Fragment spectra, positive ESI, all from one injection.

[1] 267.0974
150.0551 [100.0] (C8H8NO2+)
136.0619 [28.3]
101.0597 [7.7] (C5H9O2+)
267.0984 [6.2] (C12H15N2O5+ precursor)
167.0815 [4.8] (C8H11N2O2+)
151.0586 [3.8]
55.0548 [3.7]
87.0441 [2.9]
122.0599 [2.4]
Call: Best formula C12H14N2O5 as [M+H]+; not identified further. tR 0.4 min.

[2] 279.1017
251.1068 [100.0] (C17H15O2+ (CO lost))
147.0438 [38.7] (C9H7O2+)
249.0917 [16.0] (C17H13O2+ (CH2O lost))
99.0445 [8.3] (C5H7O2+)
233.0959 [8.1] (C17H13O+ (CH2O2 lost))
184.1745 [7.0]
123.1170 [5.9]
Call: The ion is C18H15O3+. tR 2.9 min.

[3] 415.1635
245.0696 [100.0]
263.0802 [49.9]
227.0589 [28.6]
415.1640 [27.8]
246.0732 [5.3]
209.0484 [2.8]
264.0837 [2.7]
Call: Not annotated. tR 3.2 min.

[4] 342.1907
100.0757 [100.0] (C5H10NO+)
126.0909 [14.6] (C7H12NO+)
189.0904 [14.1]
225.1109 [12.1]
161.0955 [11.5] (C11H13O+)
260.1646 [11.2] (C16H22NO2+ (CH6O4 lost))
306.1704 [11.1] (C17H24NO4+ (2 H2O lost))
118.0855 [9.8] (C5H12NO2+)
107.0493 [8.3] (C7H7O+)
342.1928 [8.1] (C17H28NO6+ precursor)
111.0798 [7.6] (C7H11O+)
109.0280 [7.1] (C6H5O2+)
182.7868 [6.8]
82.0031 [6.2]
108.0770 [5.6]
55.9233 [5.3]
Call: C17H28NO6+; most likely C17H27NO6 as [M+H]+. No structure assigned. Likely class: Carboxylic acids and derivatives. tR 3.5 min.

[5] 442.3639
442.3642 [100.0] (C24H48N3O4+ precursor)
298.2376 [69.4] (C17H32NO3+)
425.3387 [21.3] (C24H45N2O4+ (NH3 lost))
128.1071 [11.2] (C7H14NO+)
72.0810 [4.7] (C4H10N+)
280.2260 [4.3]
54.0160 [3.3]
Call: C24H48N3O4+; most likely C24H47N3O4 as [M+H]+. No structure assigned. Likely class: Fatty Acyls. tR 4.2 min.

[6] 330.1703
284.1645 [100.0] (C18H22NO2+ (CH2O2 lost))
188.0708 [11.8] (C11H10NO2+)
285.1660 [9.9]
194.9357 [6.5]
144.0809 [6.3] (C10H10N+)
81.0702 [6.1] (C6H9+)
170.0945 [6.0]
168.9926 [5.8]
330.1734 [5.6] (C19H24NO4+ precursor)
64.9776 [5.5]
178.9010 [4.6]
Call: C19H24NO4+; most likely C19H23NO4 as [M+H]+. No structure assigned. tR 5.0 min.
Ranked candidates for C19H23NO4 [M+H]+: O=C(O)C(CC1CCCCC1)N1CC(Oc2ccccc2)=CC1=O: 14% | not listed: 86%

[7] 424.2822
252.2688 [100.0] (C17H34N+)
270.2794 [43.4] (C17H36NO+)
406.2732 [18.2]
424.2834 [15.1] (C20H43NO6P+ precursor)
84.0811 [12.3] (C5H10N+)
253.2723 [10.4]
155.0104 [6.7] (C3H8O5P+)
350.2475 [5.0]
69.0704 [4.0]
271.2824 [3.8]
83.0859 [3.3]
98.0962 [2.8]
95.0858 [2.7]
58.0657 [2.7]
142.0267 [2.6]
308.0916 [2.5]
170.8634 [2.2]
Call: C20H43NO6P+; most likely C20H42NO6P as [M+H]+. No structure assigned. Likely class: Glycerophospholipids. tR 6.0 min.

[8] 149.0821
149.0818 [100.0] (C7H9N4+ precursor)
108.0558 [10.8] (C5H6N3+ (C2H3N lost))
121.1013 [7.3]
80.9480 [6.4]
122.0713 [6.3] (C6H8N3+ (HCN lost))
Call: The ion is C7H9N4+. tR 9.4 min.

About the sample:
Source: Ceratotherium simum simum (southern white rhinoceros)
MS platform: Q Exactive
This injection: latitude and longitude as deposited: 32.88 N, 117.23 W; setting: zoo; extract: methanol-water (1:1); material: feces; sex: female; method: C18 reverse phase, positive ESI, Q Exactive; health: healthy
Study: SD Zoo - Rhino fecal samples 2019
MassIVE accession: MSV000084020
